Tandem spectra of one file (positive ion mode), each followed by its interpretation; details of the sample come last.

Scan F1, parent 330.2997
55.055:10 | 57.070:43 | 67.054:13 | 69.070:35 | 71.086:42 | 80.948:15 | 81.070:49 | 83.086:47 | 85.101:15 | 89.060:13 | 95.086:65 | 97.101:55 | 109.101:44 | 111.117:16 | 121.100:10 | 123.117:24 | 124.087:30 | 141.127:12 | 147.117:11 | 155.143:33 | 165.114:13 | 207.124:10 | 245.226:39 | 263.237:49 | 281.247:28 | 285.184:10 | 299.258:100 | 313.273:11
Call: Ion formula C19H40NO3+; adduct and structure open. Observed at 5.6 min.
Peaks: 55.055 C4H7+ | 57.070 C4H9+ | 67.054 C5H7+ | 69.070 C5H9+ | 71.086 C5H11+ | 81.070 C6H9+ | 83.086 C6H11+ | 85.101 C6H13+ | 95.086 C7H11+ | 97.101 C7H13+ | 109.101 C8H13+ | 111.117 C8H15+ | 121.100 C9H13+ | 123.117 C9H15+ | 141.127 C9H17O+ | 147.117 C11H15+ | 155.143 C10H19O+ | 245.226 C18H29+ (loss of CH11NO3) | 263.237 C18H31O+ (loss of CH9NO2) | 281.247 C18H33O2+ (loss of CH7NO) | 299.258 C18H35O3+ (loss of CH5N) | 313.273 C19H37O3+ (loss of NH3)

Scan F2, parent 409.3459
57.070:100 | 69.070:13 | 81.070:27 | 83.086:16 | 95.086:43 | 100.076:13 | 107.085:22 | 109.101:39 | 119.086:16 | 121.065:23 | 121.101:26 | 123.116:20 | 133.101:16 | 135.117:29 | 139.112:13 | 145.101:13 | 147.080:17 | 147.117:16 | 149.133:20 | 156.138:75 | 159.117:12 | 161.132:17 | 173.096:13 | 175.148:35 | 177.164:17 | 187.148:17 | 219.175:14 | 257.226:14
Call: Ion formula C29H45O+; adduct and structure open. Observed at 5.6 min.
Peaks: 57.070 C4H9+ | 69.070 C5H9+ | 81.070 C6H9+ | 83.086 C6H11+ | 95.086 C7H11+ | 107.085 C8H11+ | 109.101 C8H13+ | 119.086 C9H11+ | 121.065 C8H9O+ | 121.101 C9H13+ | 123.116 C9H15+ | 133.101 C10H13+ | 135.117 C10H15+ | 139.112 C9H15O+ | 145.101 C11H13+ | 147.080 C10H11O+ | 147.117 C11H15+ | 149.133 C11H17+ | 159.117 C12H15+ | 161.132 C12H17+ | 173.096 C12H13O+ | 175.148 C13H19+ | 177.164 C13H21+ | 187.148 C14H19+ | 219.175 C15H23O+ | 257.226 C19H29+

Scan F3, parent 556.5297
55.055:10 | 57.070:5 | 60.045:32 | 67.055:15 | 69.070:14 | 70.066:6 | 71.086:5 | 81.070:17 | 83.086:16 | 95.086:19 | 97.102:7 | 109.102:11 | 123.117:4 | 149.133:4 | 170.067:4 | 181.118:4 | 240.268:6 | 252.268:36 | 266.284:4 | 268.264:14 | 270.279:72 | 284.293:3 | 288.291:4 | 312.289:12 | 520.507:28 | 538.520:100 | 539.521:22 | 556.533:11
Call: Likely formula C34H69NO4 ([M+H]+, ion C34H70NO4+). Observed at 6.8 min.
Peaks: 55.055 C4H7+ | 57.070 C4H9+ | 60.045 C2H6NO+ | 67.055 C5H7+ | 69.070 C5H9+ | 70.066 C4H8N+ | 71.086 C5H11+ | 81.070 C6H9+ | 83.086 C6H11+ | 95.086 C7H11+ | 97.102 C7H13+ | 109.102 C8H13+ | 240.268 C16H34N+ | 252.268 C17H34N+ | 266.284 C18H36N+ | 268.264 C17H34NO+ | 270.279 C17H36NO+ | 312.289 C19H38NO2+ | 520.507 C34H66NO2+ (loss of 2 H2O) | 538.520 C34H68NO3+ (loss of H2O) | 556.533 precursor

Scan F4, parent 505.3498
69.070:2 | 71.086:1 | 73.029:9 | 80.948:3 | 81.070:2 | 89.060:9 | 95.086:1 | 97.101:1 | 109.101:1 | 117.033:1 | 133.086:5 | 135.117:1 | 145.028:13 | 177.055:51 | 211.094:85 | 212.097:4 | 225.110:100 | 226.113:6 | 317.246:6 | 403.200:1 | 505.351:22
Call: Likely formula C28H50O6 ([M+Na]+, ion C28H50NaO6+). This ion alone may not settle the call. Observed at 5.7 min.
Peaks: 73.029 C3H5O2+ | 145.028 C9H5O2+ | 177.055 C10H9O3+ | 211.094 C9H16NaO4+ | 225.110 C10H18NaO4+ | 505.351 precursor

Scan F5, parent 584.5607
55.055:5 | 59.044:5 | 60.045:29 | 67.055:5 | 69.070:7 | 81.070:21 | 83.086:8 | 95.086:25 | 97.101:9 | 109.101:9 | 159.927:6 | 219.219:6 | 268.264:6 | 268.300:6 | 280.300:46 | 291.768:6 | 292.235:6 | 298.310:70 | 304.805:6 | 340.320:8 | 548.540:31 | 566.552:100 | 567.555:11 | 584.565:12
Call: Likely formula C36H73NO4 ([M+H]+, ion C36H74NO4+). Class: Sphingolipids. Observed at 7.4 min.
Peaks: 55.055 C4H7+ | 60.045 C2H6NO+ | 67.055 C5H7+ | 69.070 C5H9+ | 81.070 C6H9+ | 83.086 C6H11+ | 95.086 C7H11+ | 97.101 C7H13+ | 109.101 C8H13+ | 268.264 C17H34NO+ | 268.300 C18H38N+ | 280.300 C19H38N+ | 298.310 C19H40NO+ | 340.320 C21H42NO2+ | 548.540 C36H70NO2+ (loss of 2 H2O) | 566.552 C36H72NO3+ (loss of H2O) | 584.565 precursor

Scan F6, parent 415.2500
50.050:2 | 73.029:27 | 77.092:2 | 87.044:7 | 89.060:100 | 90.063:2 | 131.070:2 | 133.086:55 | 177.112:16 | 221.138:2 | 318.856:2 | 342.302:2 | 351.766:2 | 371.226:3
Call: Best ion formula, uncertain: C18H39O10+. May be an in-source fragment. Observed at 8.7 min.
Peaks: 73.029 C3H5O2+ | 87.044 C4H7O2+ | 89.060 C4H9O2+ | 133.086 C6H13O3+ | 177.112 C8H17O4+

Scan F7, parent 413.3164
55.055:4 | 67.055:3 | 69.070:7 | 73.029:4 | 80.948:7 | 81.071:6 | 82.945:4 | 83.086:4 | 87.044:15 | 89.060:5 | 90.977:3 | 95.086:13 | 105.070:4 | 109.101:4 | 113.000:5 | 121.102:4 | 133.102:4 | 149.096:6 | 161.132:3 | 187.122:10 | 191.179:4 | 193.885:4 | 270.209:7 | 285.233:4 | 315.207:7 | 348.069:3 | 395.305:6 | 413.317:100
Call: Best ion formula, uncertain: C26H41N2O2+. Observed at 5.6 min.
Ranked candidates for C26H40N2O2 [M+H]+: Cc1cnn(CC(=O)C2CCC3C4CCC5CC(C)(O)CCC5(C)C4CCC23C)c1 (0.26) | Cc1cncn1CC(=O)C1CCC2C3CCC4CC(C)(O)CCC4(C)C3CCC12C (0.04) | other (0.70)
Peaks: 55.055 C4H7+ | 67.055 C5H7+ | 69.070 C5H9+ | 73.029 C3H5O2+ | 81.071 C6H9+ | 83.086 C6H11+ | 87.044 C4H7O2+ | 95.086 C7H11+ | 105.070 C8H9+ | 109.101 C8H13+ | 121.102 C9H13+ | 133.102 C10H13+ | 149.096 C10H13O+ | 161.132 C12H17+ | 187.122 C12H15N2+ | 191.179 C14H23+ | 270.209 C18H26N2+• | 285.233 C19H29N2+ | 315.207 C19H27N2O2+ (loss of C7H14) | 395.305 C26H39N2O+ (loss of H2O) | 413.317 precursor

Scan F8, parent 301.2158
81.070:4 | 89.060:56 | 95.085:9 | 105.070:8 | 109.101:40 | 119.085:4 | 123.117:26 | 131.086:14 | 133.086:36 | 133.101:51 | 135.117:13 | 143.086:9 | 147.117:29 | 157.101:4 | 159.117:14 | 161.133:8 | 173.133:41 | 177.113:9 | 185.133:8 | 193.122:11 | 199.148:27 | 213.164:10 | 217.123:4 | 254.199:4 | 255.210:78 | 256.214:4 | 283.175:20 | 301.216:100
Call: Formula C20H28O2, ion [M+H]+. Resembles dehydroabietic acid (CC(C)c1ccc2c(c1)CCC1C(C)(C(=O)O)CCCC21C) but not peak for peak; possibly an isomer. Observed at 5.7 min.
Peaks: 81.070 C6H9+ | 95.085 C7H11+ | 109.101 C8H13+ | 123.117 C9H15+ | 131.086 C10H11+ | 133.101 C10H13+ | 135.117 C10H15+ | 143.086 C11H11+ | 147.117 C11H15+ | 157.101 C12H13+ | 159.117 C12H15+ | 161.133 C12H17+ | 173.133 C13H17+ | 185.133 C14H17+ | 193.122 C12H17O2+ | 199.148 C15H19+ | 213.164 C16H21+ (loss of C4H8O2) | 255.210 C19H27+ (loss of CH2O2) | 301.216 precursor

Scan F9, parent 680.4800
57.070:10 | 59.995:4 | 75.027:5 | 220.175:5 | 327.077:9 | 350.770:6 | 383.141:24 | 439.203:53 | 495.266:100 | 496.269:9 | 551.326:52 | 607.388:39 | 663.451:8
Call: Ion formula C42H67NO4P+; adduct and structure open. Class: Organic phosphoric acids and derivatives. Observed at 7.5 min.
Peaks: 57.070 C4H9+ | 327.077 C18H16O4P+ | 383.141 C22H24O4P+ | 439.203 C26H32O4P+ | 495.266 C30H40O4P+ | 551.326 C34H48O4P+ | 607.388 C38H56O4P+ (loss of C4H11N) | 663.451 C42H64O4P+ (loss of NH3)

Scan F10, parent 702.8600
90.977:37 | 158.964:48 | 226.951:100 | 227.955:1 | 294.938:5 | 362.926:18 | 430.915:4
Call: Unassigned. Observed at 8.2 min.

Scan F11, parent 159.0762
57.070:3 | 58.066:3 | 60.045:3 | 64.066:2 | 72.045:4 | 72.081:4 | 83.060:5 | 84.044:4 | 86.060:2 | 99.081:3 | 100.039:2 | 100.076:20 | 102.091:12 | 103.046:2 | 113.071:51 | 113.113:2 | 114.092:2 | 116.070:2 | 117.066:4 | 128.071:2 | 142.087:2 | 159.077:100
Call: Formula C6H10N2O3, ion [M+H]+. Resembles 5-hydroxyectoine (O=C(O)C1N=C(C)NCC1O) but not peak for peak; possibly an isomer. Observed at 6.3 min.
Peaks: 60.045 C2H6NO+ (loss of C4H5NO2) | 72.045 C3H6NO+ (loss of C3H5NO2) | 83.060 C4H7N2+ (loss of C2H4O3) | 84.044 C4H6NO+ (loss of C2H5NO2) | 100.039 C4H6NO2+ (loss of C2H5NO) | 113.071 C5H9N2O+ (loss of CH2O2) | 117.066 C4H9N2O2+ (loss of C2H2O) | 159.077 precursor

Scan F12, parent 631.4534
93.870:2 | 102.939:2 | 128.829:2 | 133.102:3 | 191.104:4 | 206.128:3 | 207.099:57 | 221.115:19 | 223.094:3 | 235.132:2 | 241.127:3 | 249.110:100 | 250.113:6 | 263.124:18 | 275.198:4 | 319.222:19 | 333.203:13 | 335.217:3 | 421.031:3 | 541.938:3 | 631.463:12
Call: No confident match or formula. Observed at 6.0 min.

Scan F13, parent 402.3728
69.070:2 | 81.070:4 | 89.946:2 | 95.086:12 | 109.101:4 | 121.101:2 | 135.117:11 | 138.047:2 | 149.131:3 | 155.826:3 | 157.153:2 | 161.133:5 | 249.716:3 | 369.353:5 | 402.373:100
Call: Ion formula C27H48NO+; adduct and structure open. Observed at 6.9 min.
Peaks: 69.070 C5H9+ | 81.070 C6H9+ | 95.086 C7H11+ | 109.101 C8H13+ | 121.101 C9H13+ | 135.117 C10H15+ | 149.131 C11H17+ | 161.133 C12H17+ | 402.373 precursor

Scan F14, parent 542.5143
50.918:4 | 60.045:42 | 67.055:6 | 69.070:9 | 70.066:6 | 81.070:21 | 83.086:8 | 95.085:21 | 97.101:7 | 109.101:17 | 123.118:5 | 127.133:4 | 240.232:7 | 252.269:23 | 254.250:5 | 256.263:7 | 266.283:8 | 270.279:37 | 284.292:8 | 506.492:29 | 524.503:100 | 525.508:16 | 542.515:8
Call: Likely formula C33H67NO4 ([M+H]+, ion C33H68NO4+). Class: Sphingolipids. Observed at 6.7 min.
Peaks: 60.045 C2H6NO+ | 67.055 C5H7+ | 69.070 C5H9+ | 70.066 C4H8N+ | 81.070 C6H9+ | 83.086 C6H11+ | 95.085 C7H11+ | 97.101 C7H13+ | 109.101 C8H13+ | 123.118 C9H15+ | 240.232 C15H30NO+ | 252.269 C17H34N+ | 256.263 C16H34NO+ | 266.283 C18H36N+ | 270.279 C17H36NO+ | 506.492 C33H64NO2+ (loss of 2 H2O) | 524.503 C33H66NO3+ (loss of H2O) | 542.515 precursor

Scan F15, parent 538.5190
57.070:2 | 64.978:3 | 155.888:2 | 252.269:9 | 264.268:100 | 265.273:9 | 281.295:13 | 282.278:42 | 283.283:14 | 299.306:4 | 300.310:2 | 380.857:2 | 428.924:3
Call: Head-group and chain ions give ceramide: Cer 18:1;O2/16:0, C34H67NO3, [M+H]+. Observed at 7.4 min.
Peaks: 252.269 C17H34N+ | 264.268 C18H34N+ | 282.278 C18H36NO+

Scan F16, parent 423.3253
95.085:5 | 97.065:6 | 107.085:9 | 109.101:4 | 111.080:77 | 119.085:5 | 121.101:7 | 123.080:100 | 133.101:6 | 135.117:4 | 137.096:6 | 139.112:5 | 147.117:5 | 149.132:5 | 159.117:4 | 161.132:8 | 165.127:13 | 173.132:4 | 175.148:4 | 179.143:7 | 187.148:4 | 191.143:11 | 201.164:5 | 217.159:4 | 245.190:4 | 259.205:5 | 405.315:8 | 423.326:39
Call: Likely formula C29H42O2 ([M+H]+, ion C29H43O2+). Observed at 5.5 min.
Ranked candidates for C29H42O2 [M+H]+: C=C(C)C1CCC2(C=O)CCC3(C)C(CCC4C5(C)CCC(=O)C(C)=C5CCC43C)C12 (0.46) | other (0.54)
Peaks: 95.085 C7H11+ | 97.065 C6H9O+ | 107.085 C8H11+ | 111.080 C7H11O+ | 119.085 C9H11+ | 121.101 C9H13+ | 123.080 C8H11O+ | 133.101 C10H13+ | 135.117 C10H15+ | 137.096 C9H13O+ | 139.112 C9H15O+ | 147.117 C11H15+ | 149.132 C11H17+ | 161.132 C12H17+ | 165.127 C11H17O+ | 179.143 C12H19O+ | 187.148 C14H19+ | 191.143 C13H19O+ | 201.164 C15H21+ | 217.159 C15H21O+ | 259.205 C18H27O+ | 405.315 C29H41O+ (loss of H2O) | 423.326 precursor

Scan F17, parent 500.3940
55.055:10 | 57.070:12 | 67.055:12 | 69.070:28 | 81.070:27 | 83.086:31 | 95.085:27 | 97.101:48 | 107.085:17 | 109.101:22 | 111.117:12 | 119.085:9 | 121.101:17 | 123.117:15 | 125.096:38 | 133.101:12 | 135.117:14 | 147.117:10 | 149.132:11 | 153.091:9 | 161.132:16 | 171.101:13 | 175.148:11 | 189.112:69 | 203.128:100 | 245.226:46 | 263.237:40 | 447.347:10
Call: Likely formula C28H50O6 ([M+NH4]+, ion C28H54NO6+). Observed at 5.8 min.
Peaks: 55.055 C4H7+ | 57.070 C4H9+ | 67.055 C5H7+ | 69.070 C5H9+ | 81.070 C6H9+ | 83.086 C6H11+ | 95.085 C7H11+ | 97.101 C7H13+ | 107.085 C8H11+ | 109.101 C8H13+ | 111.117 C8H15+ | 119.085 C9H11+ | 121.101 C9H13+ | 123.117 C9H15+ | 125.096 C8H13O+ | 133.101 C10H13+ | 135.117 C10H15+ | 147.117 C11H15+ | 149.132 C11H17+ | 153.091 C9H13O2+ | 161.132 C12H17+ | 171.101 C9H15O3+ | 175.148 C13H19+ | 189.112 C9H17O4+ | 203.128 C10H19O4+ | 245.226 C18H29+ | 263.237 C18H31O+ | 447.347 C28H47O4+ (loss of 2 H2O + NH3)

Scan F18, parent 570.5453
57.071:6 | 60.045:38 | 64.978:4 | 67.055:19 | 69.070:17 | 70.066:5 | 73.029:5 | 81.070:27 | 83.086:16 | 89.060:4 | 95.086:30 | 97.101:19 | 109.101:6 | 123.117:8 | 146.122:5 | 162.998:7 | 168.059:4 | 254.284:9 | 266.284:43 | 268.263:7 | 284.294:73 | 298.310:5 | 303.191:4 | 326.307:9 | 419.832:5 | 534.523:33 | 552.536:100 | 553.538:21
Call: Likely formula C35H71NO4 ([M+H]+, ion C35H72NO4+). Class: Sphingolipids. Observed at 7.1 min.
Peaks: 57.071 C4H9+ | 60.045 C2H6NO+ | 67.055 C5H7+ | 69.070 C5H9+ | 70.066 C4H8N+ | 73.029 C3H5O2+ | 81.070 C6H9+ | 83.086 C6H11+ | 95.086 C7H11+ | 97.101 C7H13+ | 109.101 C8H13+ | 123.117 C9H15+ | 254.284 C17H36N+ | 266.284 C18H36N+ | 268.263 C17H34NO+ | 284.294 C18H38NO+ | 298.310 C19H40NO+ | 326.307 C20H40NO2+ | 534.523 C35H68NO2+ (loss of 2 H2O) | 552.536 C35H70NO3+ (loss of H2O)

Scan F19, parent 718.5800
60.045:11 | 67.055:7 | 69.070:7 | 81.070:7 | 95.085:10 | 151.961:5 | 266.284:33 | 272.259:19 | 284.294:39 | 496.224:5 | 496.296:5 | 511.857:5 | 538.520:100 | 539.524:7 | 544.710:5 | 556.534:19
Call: Likely formula C40H79NO9 ([M+H]+, ion C40H80NO9+). Observed at 6.6 min.
Peaks: 60.045 C2H6NO+ | 67.055 C5H7+ | 69.070 C5H9+ | 81.070 C6H9+ | 95.085 C7H11+ | 266.284 C18H36N+ | 272.259 C16H34NO2+ | 284.294 C18H38NO+ | 538.520 C34H68NO3+

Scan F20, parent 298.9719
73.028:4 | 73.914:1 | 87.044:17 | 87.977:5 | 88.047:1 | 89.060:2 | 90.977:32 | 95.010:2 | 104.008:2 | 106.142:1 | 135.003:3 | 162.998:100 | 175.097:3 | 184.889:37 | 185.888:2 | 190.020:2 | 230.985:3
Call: No confident match or formula. Observed at 7.8 min.

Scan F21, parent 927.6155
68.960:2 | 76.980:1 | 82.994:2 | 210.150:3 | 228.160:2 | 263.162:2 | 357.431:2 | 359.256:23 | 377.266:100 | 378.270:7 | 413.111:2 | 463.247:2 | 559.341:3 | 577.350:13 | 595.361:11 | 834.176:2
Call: Unknown. Observed at 5.7 min.

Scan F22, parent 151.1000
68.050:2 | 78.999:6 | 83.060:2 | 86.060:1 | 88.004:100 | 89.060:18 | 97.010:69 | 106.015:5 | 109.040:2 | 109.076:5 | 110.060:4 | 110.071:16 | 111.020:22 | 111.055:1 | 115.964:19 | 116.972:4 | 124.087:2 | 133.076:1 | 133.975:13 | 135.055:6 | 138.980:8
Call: Not annotated. Observed at 6.7 min.

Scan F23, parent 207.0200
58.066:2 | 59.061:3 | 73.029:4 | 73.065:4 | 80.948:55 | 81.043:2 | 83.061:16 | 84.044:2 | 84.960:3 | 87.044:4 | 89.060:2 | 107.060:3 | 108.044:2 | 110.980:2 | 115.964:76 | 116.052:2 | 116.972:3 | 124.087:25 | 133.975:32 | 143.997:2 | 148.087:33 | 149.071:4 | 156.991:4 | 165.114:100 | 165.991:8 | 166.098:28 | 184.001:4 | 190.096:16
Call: Unassigned. Observed at 5.5 min.

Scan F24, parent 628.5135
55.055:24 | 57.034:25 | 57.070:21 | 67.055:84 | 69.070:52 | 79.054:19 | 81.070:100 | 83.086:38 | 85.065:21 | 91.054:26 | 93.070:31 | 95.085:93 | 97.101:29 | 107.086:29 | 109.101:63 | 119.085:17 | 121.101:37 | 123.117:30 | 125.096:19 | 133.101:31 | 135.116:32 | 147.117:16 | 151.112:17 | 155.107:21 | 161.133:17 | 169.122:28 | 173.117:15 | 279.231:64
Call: Likely formula C36H66O7 ([M+NH4]+, ion C36H70NO7+). Observed at 5.8 min.
Peaks: 55.055 C4H7+ | 57.034 C3H5O+ | 57.070 C4H9+ | 67.055 C5H7+ | 69.070 C5H9+ | 79.054 C6H7+ | 81.070 C6H9+ | 83.086 C6H11+ | 85.065 C5H9O+ | 91.054 C7H7+ | 93.070 C7H9+ | 95.085 C7H11+ | 97.101 C7H13+ | 107.086 C8H11+ | 109.101 C8H13+ | 119.085 C9H11+ | 121.101 C9H13+ | 123.117 C9H15+ | 125.096 C8H13O+ | 133.101 C10H13+ | 135.116 C10H15+ | 147.117 C11H15+ | 151.112 C10H15O+ | 155.107 C9H15O2+ | 161.133 C12H17+ | 169.122 C10H17O2+ | 173.117 C9H17O3+ | 279.231 C18H31O2+

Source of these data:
Source given for the study: environmental samples
Mass spectrometer: Q Exactive
Preparation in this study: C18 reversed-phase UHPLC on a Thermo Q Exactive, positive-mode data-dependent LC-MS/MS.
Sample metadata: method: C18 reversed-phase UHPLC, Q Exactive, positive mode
Project: EMP 500 Metabolomics
